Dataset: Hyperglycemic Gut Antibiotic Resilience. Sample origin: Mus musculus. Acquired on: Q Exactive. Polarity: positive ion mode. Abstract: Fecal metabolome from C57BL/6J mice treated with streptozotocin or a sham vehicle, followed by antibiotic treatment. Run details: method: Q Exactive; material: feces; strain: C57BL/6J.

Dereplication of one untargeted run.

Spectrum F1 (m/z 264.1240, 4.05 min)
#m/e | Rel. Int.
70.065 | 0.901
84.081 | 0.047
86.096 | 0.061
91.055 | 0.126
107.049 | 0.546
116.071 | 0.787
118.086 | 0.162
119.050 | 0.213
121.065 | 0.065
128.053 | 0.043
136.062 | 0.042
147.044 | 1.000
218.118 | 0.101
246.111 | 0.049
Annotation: Likely formula C14H17NO4 ([M+H]+, ion C14H18NO4+). Class: Carboxylic acids and derivatives.
Structure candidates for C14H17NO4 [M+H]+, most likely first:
- O=C(O)C1CCCN1C(=O)CCc1ccc(O)cc1 (in silico) (0.20)
- something else (0.80)
Peak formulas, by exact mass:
- 70.065: C4H8N+
- 84.081: C5H10N+
- 86.096: C5H12N+
- 91.055: C7H7+
- 107.049: C7H7O+
- 116.071: C5H10NO2+
- 118.086: C5H12NO2+
- 119.050: C8H7O+
- 121.065: C8H9O+
- 147.044: C9H7O2+
- 218.118: C13H16NO2+ loss of CH2O2

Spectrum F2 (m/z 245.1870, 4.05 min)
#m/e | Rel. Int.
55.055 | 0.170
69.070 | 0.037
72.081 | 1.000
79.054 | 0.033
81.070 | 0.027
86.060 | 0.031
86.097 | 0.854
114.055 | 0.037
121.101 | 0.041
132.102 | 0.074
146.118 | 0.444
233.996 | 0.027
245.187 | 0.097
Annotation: Likely formula C12H24N2O3 ([M+H]+, ion C12H25N2O3+). Class: Carboxylic acids and derivatives.
Peak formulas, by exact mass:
- 55.055: C4H7+
- 72.081: C4H10N+
- 86.097: C5H12N+
- 121.101: C9H13+
- 132.102: C6H14NO2+
- 146.118: C7H16NO2+ loss of C5H9NO
- 245.187: C12H25N2O3+ (precursor)

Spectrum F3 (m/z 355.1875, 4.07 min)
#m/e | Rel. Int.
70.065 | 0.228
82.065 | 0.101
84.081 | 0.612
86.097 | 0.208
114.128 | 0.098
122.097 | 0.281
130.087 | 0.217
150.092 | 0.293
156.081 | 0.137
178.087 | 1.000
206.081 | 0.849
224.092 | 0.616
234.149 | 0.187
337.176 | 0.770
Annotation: Unassigned.

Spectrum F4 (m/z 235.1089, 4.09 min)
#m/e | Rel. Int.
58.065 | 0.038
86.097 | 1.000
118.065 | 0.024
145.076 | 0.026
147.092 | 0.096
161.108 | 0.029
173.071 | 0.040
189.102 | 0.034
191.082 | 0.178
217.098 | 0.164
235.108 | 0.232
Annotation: Precursor ion composition C12H15N2O3+; no structure assigned.
Peak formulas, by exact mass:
- 147.092: C9H11N2+ loss of C3H4O3
- 173.071: C10H9N2O+ loss of C2H6O2
- 191.082: C10H11N2O2+ loss of C2H4O
- 217.098: C12H13N2O2+ loss of H2O
- 235.108: C12H15N2O3+ (precursor)

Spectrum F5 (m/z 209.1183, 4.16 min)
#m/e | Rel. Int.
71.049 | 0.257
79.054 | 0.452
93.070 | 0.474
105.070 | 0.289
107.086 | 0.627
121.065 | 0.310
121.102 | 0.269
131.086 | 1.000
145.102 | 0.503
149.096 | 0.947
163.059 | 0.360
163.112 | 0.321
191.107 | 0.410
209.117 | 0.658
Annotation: The ion is best explained as C12H17O3+.
Peak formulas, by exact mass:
- 71.049: C4H7O+
- 79.054: C6H7+
- 93.070: C7H9+
- 105.070: C8H9+
- 107.086: C8H11+
- 121.065: C8H9O+ loss of C4H8O2
- 121.102: C9H13+ loss of C3H4O3
- 131.086: C10H11+ loss of C2H6O3
- 145.102: C11H13+ loss of CH2O2 + H2O
- 149.096: C10H13O+ loss of C2H4O2
- 163.112: C11H15O+ loss of CH2O2
- 191.107: C12H15O2+ loss of H2O
- 209.117: C12H17O3+ (precursor)

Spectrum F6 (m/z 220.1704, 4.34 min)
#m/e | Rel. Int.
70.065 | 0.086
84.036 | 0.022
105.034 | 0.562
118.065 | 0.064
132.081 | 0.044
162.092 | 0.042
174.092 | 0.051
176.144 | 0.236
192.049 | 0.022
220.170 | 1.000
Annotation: Likely formula C14H21NO ([M+H]+, ion C14H22NO+).
Peak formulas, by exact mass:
- 70.065: C4H8N+
- 105.034: C7H5O+
- 118.065: C8H8N+
- 132.081: C9H10N+ loss of C5H12O
- 162.092: C10H12NO+ loss of C4H10
- 176.144: C12H18N+ loss of C2H4O
- 220.170: C14H22NO+ (precursor)

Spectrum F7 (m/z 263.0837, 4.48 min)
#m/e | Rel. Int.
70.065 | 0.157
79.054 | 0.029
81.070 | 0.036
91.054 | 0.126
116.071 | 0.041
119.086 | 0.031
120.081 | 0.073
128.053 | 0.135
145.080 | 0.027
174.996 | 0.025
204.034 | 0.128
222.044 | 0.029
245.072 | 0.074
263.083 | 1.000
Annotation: Likely formula C13H11FN2O3 ([M+H]+, ion C13H12FN2O3+). Class: Quinolines and derivatives.
Structure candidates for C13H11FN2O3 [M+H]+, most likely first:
- Nc1cc2c(cc1F)c(=O)c(C(=O)O)cn2C1CC1 (0.35)
- something else (0.65)
Peak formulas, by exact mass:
- 70.065: C4H8N+
- 79.054: C6H7+
- 81.070: C6H9+
- 91.054: C7H7+
- 120.081: C8H10N+
- 204.034: C10H5FN2O2+•
- 222.044: C10H7FN2O3+•
- 245.072: C13H10FN2O2+ loss of H2O
- 263.083: C13H12FN2O3+ (precursor)

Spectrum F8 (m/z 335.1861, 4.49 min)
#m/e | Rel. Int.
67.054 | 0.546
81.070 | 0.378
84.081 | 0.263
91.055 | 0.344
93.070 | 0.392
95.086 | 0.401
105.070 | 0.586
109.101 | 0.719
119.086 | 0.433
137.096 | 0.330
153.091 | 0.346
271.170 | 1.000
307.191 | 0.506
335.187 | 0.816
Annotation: Formula only (level 4): ion C19H27O5+; adduct uncertain.
Peak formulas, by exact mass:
- 67.054: C5H7+
- 81.070: C6H9+
- 91.055: C7H7+
- 93.070: C7H9+
- 95.086: C7H11+
- 105.070: C8H9+
- 109.101: C8H13+
- 119.086: C9H11+
- 137.096: C9H13O+
- 153.091: C9H13O2+
- 271.170: C18H23O2+ loss of CH2O2 + H2O
- 307.191: C18H27O4+ loss of CO
- 335.187: C19H27O5+ (precursor)

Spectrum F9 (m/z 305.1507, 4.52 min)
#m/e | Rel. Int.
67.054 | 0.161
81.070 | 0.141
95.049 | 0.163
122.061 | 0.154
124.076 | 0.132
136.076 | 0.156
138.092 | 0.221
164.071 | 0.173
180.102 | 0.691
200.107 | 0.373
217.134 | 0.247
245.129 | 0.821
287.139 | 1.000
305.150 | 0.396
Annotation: Likely formula C16H20N2O4 ([M+H]+, ion C16H21N2O4+).
Peak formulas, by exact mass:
- 67.054: C5H7+
- 81.070: C6H9+
- 95.049: C6H7O+
- 122.061: C7H8NO+
- 124.076: C7H10NO+
- 136.076: C8H10NO+
- 138.092: C8H12NO+
- 164.071: C9H10NO2+
- 180.102: C10H14NO2+
- 200.107: C13H14NO+
- 217.134: C13H17N2O+ loss of C3H4O3
- 245.129: C14H17N2O2+ loss of C2H4O2
- 287.139: C16H19N2O3+ loss of H2O
- 305.150: C16H21N2O4+ (precursor)

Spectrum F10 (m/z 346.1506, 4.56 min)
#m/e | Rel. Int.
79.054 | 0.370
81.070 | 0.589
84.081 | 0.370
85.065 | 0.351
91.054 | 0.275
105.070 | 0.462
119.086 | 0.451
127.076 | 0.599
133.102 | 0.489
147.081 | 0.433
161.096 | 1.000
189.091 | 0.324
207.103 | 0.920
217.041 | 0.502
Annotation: Composition C15H24NO8+; not identified further.
Peak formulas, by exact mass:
- 79.054: C6H7+
- 81.070: C6H9+
- 85.065: C5H9O+
- 91.054: C7H7+
- 105.070: C8H9+
- 119.086: C9H11+
- 127.076: C7H11O2+
- 133.102: C10H13+
- 147.081: C10H11O+
- 161.096: C11H13O+
- 189.091: C12H13O2+
- 207.103: C12H15O3+

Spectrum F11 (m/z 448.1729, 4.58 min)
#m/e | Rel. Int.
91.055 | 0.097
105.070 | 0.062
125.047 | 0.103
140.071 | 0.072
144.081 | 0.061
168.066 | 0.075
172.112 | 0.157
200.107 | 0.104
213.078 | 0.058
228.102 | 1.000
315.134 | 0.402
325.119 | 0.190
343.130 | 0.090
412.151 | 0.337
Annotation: Level 4: C21H25N3O8 | [M+H]+.
Peak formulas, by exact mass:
- 91.055: C7H7+
- 105.070: C8H9+
- 125.047: C6H7NO2+•
- 140.071: C7H10NO2+
- 144.081: C10H10N+
- 168.066: C8H10NO3+
- 172.112: C12H14N+
- 200.107: C13H14NO+
- 228.102: C14H14NO2+
- 315.134: C17H19N2O4+
- 325.119: C18H17N2O4+
- 343.130: C18H19N2O5+
- 412.151: C21H22N3O6+ loss of 2 H2O

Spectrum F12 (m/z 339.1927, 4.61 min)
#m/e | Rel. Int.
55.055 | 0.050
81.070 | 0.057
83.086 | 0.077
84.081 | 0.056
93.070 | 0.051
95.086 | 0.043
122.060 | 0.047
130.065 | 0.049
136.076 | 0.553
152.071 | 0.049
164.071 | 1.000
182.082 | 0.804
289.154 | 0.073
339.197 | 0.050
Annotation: Best ion formula, uncertain: C17H27N2O5+. Another ion of the same compound would help confirm this.
Peak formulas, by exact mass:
- 55.055: C4H7+
- 81.070: C6H9+
- 83.086: C6H11+
- 84.081: C5H10N+
- 93.070: C7H9+
- 95.086: C7H11+
- 122.060: C7H8NO+
- 130.065: C9H8N+
- 136.076: C8H10NO+
- 152.071: C8H10NO2+
- 164.071: C9H10NO2+
- 182.082: C9H12NO3+
- 289.154: C16H21N2O3+ loss of CH6O2

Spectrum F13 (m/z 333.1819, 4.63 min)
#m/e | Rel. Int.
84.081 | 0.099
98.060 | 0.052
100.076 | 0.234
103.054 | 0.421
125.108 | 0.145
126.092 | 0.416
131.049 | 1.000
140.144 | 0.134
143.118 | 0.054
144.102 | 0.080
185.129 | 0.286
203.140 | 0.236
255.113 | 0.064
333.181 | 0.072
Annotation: Likely formula C18H24N2O4 ([M+H]+, ion C18H25N2O4+). Class: Cinnamic acids and derivatives.
Peak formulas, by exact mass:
- 84.081: C5H10N+
- 98.060: C5H8NO+
- 100.076: C5H10NO+
- 103.054: C8H7+
- 125.108: C7H13N2+
- 126.092: C7H12NO+
- 131.049: C9H7O+
- 140.144: C9H18N+
- 143.118: C7H15N2O+
- 144.102: C7H14NO2+
- 185.129: C9H17N2O2+
- 203.140: C9H19N2O3+
- 255.113: C15H15N2O2+ loss of C3H10O2
- 333.181: C18H25N2O4+ (precursor)

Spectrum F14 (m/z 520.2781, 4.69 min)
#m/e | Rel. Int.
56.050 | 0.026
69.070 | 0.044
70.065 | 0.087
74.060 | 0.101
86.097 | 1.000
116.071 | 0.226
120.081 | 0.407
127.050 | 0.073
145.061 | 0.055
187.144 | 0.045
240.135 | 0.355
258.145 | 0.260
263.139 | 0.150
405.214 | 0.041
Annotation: Likely formula C25H37N5O7 ([M+H]+, ion C25H38N5O7+). Class: Carboxylic acids and derivatives.
Peak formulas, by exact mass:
- 69.070: C5H9+
- 70.065: C4H8N+
- 74.060: C3H8NO+
- 86.097: C5H12N+
- 116.071: C5H10NO2+
- 120.081: C8H10N+
- 127.050: C5H7N2O2+
- 145.061: C5H9N2O3+
- 187.144: C9H19N2O2+
- 240.135: C11H18N3O3+
- 258.145: C11H20N3O4+
- 263.139: C14H19N2O3+
- 405.214: C20H29N4O5+

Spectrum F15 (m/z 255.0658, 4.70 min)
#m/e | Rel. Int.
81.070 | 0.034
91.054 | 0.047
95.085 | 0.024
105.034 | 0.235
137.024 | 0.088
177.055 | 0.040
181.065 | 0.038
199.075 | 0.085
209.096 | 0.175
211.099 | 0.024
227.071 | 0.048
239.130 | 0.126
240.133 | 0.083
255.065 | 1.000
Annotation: Likely formula C15H10O4 ([M+H]+, ion C15H11O4+).
Structure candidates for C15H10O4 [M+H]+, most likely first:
- Hispidol, O=C1C(=Cc2ccc(O)cc2)Oc2cc(O)ccc21 (0.08)
- 3,7-dihydroxyflavone, O=c1c(O)c(-c2ccccc2)oc2cc(O)ccc12 (0.05)
- something else (0.87)
Peak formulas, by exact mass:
- 91.054: C7H7+
- 105.034: C7H5O+
- 137.024: C7H5O3+
- 181.065: C13H9O+ loss of C2H2O3
- 199.075: C13H11O2+ loss of C2O2
- 227.071: C14H11O3+ loss of CO
- 255.065: C15H11O4+ (precursor)

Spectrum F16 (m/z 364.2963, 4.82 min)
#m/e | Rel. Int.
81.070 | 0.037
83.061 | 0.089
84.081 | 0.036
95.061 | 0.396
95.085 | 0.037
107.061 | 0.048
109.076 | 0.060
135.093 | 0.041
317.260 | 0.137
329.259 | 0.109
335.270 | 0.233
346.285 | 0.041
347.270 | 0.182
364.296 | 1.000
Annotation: Composition C21H38N3O2+; not identified further.
Peak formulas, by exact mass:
- 81.070: C6H9+
- 83.061: C4H7N2+
- 84.081: C5H10N+
- 95.061: C5H7N2+
- 95.085: C7H11+
- 107.061: C6H7N2+
- 109.076: C6H9N2+
- 135.093: C8H11N2+
- 317.260: C20H33N2O+ loss of CH5NO
- 329.259: C21H33N2O+ loss of H2O + NH3
- 335.270: C20H35N2O2+ loss of CH3N
- 346.285: C21H36N3O+ loss of H2O
- 347.270: C21H35N2O2+ loss of NH3
- 364.296: C21H38N3O2+ (precursor)

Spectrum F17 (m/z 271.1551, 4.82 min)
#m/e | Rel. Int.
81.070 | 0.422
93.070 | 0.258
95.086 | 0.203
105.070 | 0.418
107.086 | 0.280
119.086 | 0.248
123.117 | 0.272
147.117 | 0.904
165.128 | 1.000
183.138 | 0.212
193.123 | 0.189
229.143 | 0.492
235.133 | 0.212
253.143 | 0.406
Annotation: Likely formula C14H22O5 ([M+H]+, ion C14H23O5+).
Peak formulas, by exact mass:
- 81.070: C6H9+
- 93.070: C7H9+
- 95.086: C7H11+
- 105.070: C8H9+
- 107.086: C8H11+
- 119.086: C9H11+
- 123.117: C9H15+
- 147.117: C11H15+
- 165.128: C11H17O+
- 183.138: C11H19O2+ loss of C3H4O3
- 193.123: C12H17O2+ loss of C2H6O3
- 229.143: C12H21O4+ loss of C2H2O
- 235.133: C14H19O3+ loss of 2 H2O
- 253.143: C14H21O4+ loss of H2O

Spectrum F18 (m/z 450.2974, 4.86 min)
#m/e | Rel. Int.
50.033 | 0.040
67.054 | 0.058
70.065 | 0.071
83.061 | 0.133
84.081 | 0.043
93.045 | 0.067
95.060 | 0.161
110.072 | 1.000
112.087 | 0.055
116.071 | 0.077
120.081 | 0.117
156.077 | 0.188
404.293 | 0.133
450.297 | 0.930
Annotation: Likely formula C24H39N3O5 ([M+H]+, ion C24H40N3O5+). Class: Carboxylic acids and derivatives.
Peak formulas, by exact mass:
- 67.054: C5H7+
- 70.065: C4H8N+
- 83.061: C4H7N2+
- 84.081: C5H10N+
- 93.045: C5H5N2+
- 95.060: C5H7N2+
- 110.072: C5H8N3+
- 112.087: C5H10N3+
- 116.071: C5H10NO2+
- 120.081: C8H10N+
- 156.077: C6H10N3O2+
- 404.293: C23H38N3O3+ loss of CH2O2
- 450.297: C24H40N3O5+ (precursor)

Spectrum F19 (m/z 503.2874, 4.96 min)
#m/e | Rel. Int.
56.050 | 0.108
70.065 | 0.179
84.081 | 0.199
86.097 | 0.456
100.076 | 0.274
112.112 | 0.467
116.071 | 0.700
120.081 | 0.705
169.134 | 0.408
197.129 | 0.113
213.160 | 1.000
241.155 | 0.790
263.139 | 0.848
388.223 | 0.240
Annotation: Composition C26H39N4O6+; not identified further.
Peak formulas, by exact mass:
- 56.050: C3H6N+
- 70.065: C4H8N+
- 84.081: C5H10N+
- 86.097: C5H12N+
- 100.076: C5H10NO+
- 112.112: C7H14N+
- 116.071: C5H10NO2+
- 120.081: C8H10N+
- 169.134: C9H17N2O+
- 197.129: C10H17N2O2+
- 213.160: C11H21N2O2+
- 241.155: C12H21N2O3+
- 263.139: C14H19N2O3+
- 388.223: C21H30N3O4+

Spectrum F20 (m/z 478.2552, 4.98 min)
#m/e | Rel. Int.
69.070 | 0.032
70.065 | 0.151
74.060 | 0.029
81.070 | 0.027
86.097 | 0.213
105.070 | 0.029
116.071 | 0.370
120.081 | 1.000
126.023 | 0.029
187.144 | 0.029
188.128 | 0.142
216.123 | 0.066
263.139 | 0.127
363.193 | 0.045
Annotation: Likely formula C24H35N3O7 ([M+H]+, ion C24H36N3O7+). Class: Carboxylic acids and derivatives.
Peak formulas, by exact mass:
- 70.065: C4H8N+
- 86.097: C5H12N+
- 116.071: C5H10NO2+
- 120.081: C8H10N+
- 188.128: C9H18NO3+
- 216.123: C10H18NO4+
- 263.139: C14H19N2O3+
- 363.193: C19H27N2O5+

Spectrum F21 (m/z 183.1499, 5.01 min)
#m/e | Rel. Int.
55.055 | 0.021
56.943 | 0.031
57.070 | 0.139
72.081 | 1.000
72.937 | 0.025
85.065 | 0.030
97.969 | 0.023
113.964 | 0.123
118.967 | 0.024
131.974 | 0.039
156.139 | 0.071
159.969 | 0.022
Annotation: Likely formula C10H18N2O ([M+H]+, ion C10H19N2O+).
Peak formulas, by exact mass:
- 57.070: C4H9+
- 72.081: C4H10N+
- 156.139: C9H18NO+ loss of HCN

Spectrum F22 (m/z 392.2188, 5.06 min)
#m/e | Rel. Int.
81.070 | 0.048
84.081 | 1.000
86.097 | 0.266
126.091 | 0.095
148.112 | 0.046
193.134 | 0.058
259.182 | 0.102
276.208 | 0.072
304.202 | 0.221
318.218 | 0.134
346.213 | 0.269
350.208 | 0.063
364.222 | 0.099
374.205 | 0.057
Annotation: Best ion formula, uncertain: C20H30N3O5+.
Peak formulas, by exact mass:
- 81.070: C6H9+
- 84.081: C5H10N+
- 86.097: C5H12N+
- 126.091: C7H12NO+
- 148.112: C10H14N+
- 193.134: C11H17N2O+
- 276.208: C16H26N3O+
- 304.202: C17H26N3O2+ loss of C3H4O3
- 318.218: C18H28N3O2+ loss of C2H2O3
- 346.213: C19H28N3O3+ loss of CH2O2
- 350.208: C18H28N3O4+ loss of C2H2O
- 364.222: C19H30N3O4+ loss of CO

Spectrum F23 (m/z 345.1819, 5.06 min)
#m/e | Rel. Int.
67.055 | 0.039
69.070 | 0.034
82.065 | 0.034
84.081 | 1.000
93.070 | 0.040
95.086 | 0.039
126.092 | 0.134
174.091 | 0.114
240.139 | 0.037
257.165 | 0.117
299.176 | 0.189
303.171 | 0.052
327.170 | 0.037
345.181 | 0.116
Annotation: Best ion formula, uncertain: C19H25N2O4+.
Peak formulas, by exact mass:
- 84.081: C5H10N+
- 93.070: C7H9+
- 126.092: C7H12NO+
- 174.091: C11H12NO+
- 257.165: C16H21N2O+ loss of C3H4O3
- 299.176: C18H23N2O2+ loss of CH2O2
- 303.171: C17H23N2O3+ loss of C2H2O
- 345.181: C19H25N2O4+ (precursor)

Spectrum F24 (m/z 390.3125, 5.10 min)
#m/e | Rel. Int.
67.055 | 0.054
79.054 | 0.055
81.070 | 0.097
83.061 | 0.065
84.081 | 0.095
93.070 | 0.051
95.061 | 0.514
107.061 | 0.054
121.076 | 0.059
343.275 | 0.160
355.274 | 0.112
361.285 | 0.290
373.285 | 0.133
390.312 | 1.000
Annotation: Composition C23H40N3O2+; not identified further.
Peak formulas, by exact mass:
- 67.055: C5H7+
- 79.054: C6H7+
- 81.070: C6H9+
- 83.061: C4H7N2+
- 84.081: C5H10N+
- 93.070: C7H9+
- 95.061: C5H7N2+
- 107.061: C6H7N2+
- 121.076: C7H9N2+
- 343.275: C22H35N2O+ loss of CH5NO
- 355.274: C23H35N2O+ loss of H2O + NH3
- 361.285: C22H37N2O2+ loss of CH3N
- 373.285: C23H37N2O2+ loss of NH3
- 390.312: C23H40N3O2+ (precursor)

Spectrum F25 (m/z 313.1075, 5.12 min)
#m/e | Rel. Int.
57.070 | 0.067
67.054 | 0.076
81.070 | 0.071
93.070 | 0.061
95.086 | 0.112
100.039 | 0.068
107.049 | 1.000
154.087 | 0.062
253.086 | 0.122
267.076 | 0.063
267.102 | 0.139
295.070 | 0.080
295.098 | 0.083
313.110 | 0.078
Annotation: Composition C18H17O5+; not identified further.
Structure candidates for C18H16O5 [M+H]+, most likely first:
- Puerol B, COc1ccc(C2=CC(=O)OC2Cc2ccc(O)cc2)c(O)c1 (0.18)
- COc1cc(O)ccc1C1=CC(=O)OC1Cc1ccc(O)cc1 (0.07)
- COC1=C(c2ccc(O)cc2)C(Cc2ccc(O)cc2)OC1=O (0.04)
- something else (0.71)
Peak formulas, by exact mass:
- 57.070: C4H9+
- 67.054: C5H7+
- 81.070: C6H9+
- 93.070: C7H9+
- 95.086: C7H11+
- 107.049: C7H7O+
- 253.086: C16H13O3+ loss of C2H4O2
- 267.102: C17H15O3+ loss of CH2O2
- 313.110: C18H17O5+ (precursor)

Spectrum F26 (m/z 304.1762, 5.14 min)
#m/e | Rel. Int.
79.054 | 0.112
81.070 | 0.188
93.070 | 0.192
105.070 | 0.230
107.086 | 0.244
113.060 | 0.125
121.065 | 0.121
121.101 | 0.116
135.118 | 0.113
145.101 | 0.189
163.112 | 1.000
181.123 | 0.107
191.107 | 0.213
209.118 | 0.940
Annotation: Likely formula C14H22O6 ([M+NH4]+, ion C14H26NO6+).
Peak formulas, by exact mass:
- 79.054: C6H7+
- 81.070: C6H9+
- 93.070: C7H9+
- 105.070: C8H9+
- 107.086: C8H11+
- 113.060: C6H9O2+
- 121.065: C8H9O+
- 121.101: C9H13+
- 135.118: C10H15+
- 145.101: C11H13+
- 163.112: C11H15O+
- 181.123: C11H17O2+
- 191.107: C12H15O2+
- 209.118: C12H17O3+ loss of C2H9NO3

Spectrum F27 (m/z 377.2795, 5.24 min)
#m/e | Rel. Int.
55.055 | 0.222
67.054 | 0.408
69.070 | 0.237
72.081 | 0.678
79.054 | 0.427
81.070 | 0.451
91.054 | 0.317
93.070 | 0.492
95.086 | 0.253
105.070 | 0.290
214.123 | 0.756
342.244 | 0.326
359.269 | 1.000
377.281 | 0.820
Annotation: Best ion formula, uncertain: C22H37N2O3+.
Peak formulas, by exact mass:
- 55.055: C4H7+
- 67.054: C5H7+
- 69.070: C5H9+
- 72.081: C4H10N+
- 79.054: C6H7+
- 81.070: C6H9+
- 91.054: C7H7+
- 93.070: C7H9+
- 95.086: C7H11+
- 105.070: C8H9+
- 342.244: C22H32NO2+ loss of H2O + NH3
- 359.269: C22H35N2O2+ loss of H2O
- 377.281: C22H37N2O3+ (precursor)

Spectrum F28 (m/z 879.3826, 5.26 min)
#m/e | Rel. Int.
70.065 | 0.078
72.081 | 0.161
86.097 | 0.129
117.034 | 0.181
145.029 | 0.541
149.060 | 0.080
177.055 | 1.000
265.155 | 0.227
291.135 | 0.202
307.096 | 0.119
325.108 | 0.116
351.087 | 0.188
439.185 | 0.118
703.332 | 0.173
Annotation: Likely formula C48H54N4O12 ([M+H]+, ion C48H55N4O12+).
Structure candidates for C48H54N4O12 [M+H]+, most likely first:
- COc1cc(C=CC(=O)NCCCCNC(=O)C=Cc2cc(OC)c3c(c2)C(C(=O)NCCCCNC(=O)C=Cc2ccc(O)c(OC)c2)C(c2ccc(O)c(OC)c2)O3)ccc1O (in silico) (0.14)
- something else (0.86)
Peak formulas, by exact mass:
- 70.065: C4H8N+
- 72.081: C4H10N+
- 86.097: C5H12N+
- 117.034: C8H5O+
- 145.029: C9H5O2+
- 149.060: C9H9O2+
- 177.055: C10H9O3+
- 265.155: C14H21N2O3+
- 291.135: C15H19N2O4+
- 307.096: C17H13N3O3+•
- 439.185: C21H29NO9+•

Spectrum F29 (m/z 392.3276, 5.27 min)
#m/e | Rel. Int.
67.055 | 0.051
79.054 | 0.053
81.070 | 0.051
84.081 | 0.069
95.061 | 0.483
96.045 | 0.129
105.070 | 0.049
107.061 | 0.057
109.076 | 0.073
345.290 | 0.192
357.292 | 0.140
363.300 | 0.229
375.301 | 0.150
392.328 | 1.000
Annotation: Best ion formula, uncertain: C23H42N3O2+.
Peak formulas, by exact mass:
- 67.055: C5H7+
- 79.054: C6H7+
- 81.070: C6H9+
- 84.081: C5H10N+
- 95.061: C5H7N2+
- 96.045: C5H6NO+
- 105.070: C8H9+
- 107.061: C6H7N2+
- 109.076: C6H9N2+
- 345.290: C22H37N2O+ loss of CH5NO
- 357.292: C23H37N2O+ loss of H2O + NH3
- 363.300: C22H39N2O2+ loss of CH3N
- 375.301: C23H39N2O2+ loss of NH3
- 392.328: C23H42N3O2+ (precursor)

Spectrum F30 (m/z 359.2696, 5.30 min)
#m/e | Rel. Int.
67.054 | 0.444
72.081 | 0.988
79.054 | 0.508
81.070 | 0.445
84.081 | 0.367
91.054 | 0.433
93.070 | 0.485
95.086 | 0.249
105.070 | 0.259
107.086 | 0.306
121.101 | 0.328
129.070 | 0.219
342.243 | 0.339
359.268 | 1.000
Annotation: Best ion formula, uncertain: C22H35N2O2+.
Peak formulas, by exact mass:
- 67.054: C5H7+
- 72.081: C4H10N+
- 79.054: C6H7+
- 81.070: C6H9+
- 84.081: C5H10N+
- 91.054: C7H7+
- 93.070: C7H9+
- 95.086: C7H11+
- 105.070: C8H9+
- 107.086: C8H11+
- 121.101: C9H13+
- 129.070: C10H9+
- 342.243: C22H32NO2+ loss of NH3
- 359.268: C22H35N2O2+ (precursor)

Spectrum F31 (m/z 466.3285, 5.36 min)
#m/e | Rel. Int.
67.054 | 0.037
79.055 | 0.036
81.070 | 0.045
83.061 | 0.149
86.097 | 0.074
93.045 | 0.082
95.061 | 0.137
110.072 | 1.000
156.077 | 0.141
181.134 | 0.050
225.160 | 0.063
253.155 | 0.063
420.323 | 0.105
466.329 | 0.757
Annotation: Composition C25H44N3O5+; not identified further.
Peak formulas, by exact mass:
- 81.070: C6H9+
- 83.061: C4H7N2+
- 86.097: C5H12N+
- 93.045: C5H5N2+
- 95.061: C5H7N2+
- 110.072: C5H8N3+
- 156.077: C6H10N3O2+
- 181.134: C10H17N2O+
- 225.160: C12H21N2O2+
- 253.155: C13H21N2O3+
- 420.323: C24H42N3O3+ loss of CH2O2
- 466.329: C25H44N3O5+ (precursor)

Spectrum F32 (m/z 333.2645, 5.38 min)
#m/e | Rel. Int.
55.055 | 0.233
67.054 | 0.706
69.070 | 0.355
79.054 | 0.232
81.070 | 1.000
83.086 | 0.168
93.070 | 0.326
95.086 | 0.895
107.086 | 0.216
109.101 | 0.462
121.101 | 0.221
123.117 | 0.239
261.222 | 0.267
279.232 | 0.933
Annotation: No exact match. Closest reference: 13,14-dihydro Prostaglandin F1-alpha, CCCCCC(O)CCC1C(O)CC(O)C1CCCCCCC(=O)O ([M+H]+ 359.2792), shifted by -26.0157 (-C2H2). Formula C18H36O5, [M+H]+. Likely change: C2H2 fewer. Treat the relationship as a lead only.
Peak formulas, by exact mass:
- 55.055: C4H7+
- 67.054: C5H7+
- 69.070: C5H9+
- 79.054: C6H7+
- 81.070: C6H9+
- 83.086: C6H11+
- 93.070: C7H9+
- 95.086: C7H11+
- 107.086: C8H11+
- 109.101: C8H13+
- 121.101: C9H13+
- 123.117: C9H15+
- 261.222: C18H29O+ loss of H8O4
- 279.232: C18H31O2+ loss of 3 H2O

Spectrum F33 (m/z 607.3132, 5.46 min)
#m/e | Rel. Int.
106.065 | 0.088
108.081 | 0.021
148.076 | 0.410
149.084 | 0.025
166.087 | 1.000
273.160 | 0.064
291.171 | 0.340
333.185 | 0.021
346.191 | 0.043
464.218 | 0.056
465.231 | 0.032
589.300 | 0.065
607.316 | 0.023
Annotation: Likely formula C33H42N4O7 ([M+H]+, ion C33H43N4O7+). Class: Tetrapyrroles and derivatives.
Peak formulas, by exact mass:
- 106.065: C7H8N+
- 148.076: C9H10NO+
- 166.087: C9H12NO2+
- 273.160: C16H21N2O2+
- 291.171: C16H23N2O3+
- 346.191: C22H24N3O+
- 464.218: C26H30N3O5+
- 607.316: C33H43N4O7+ (precursor)
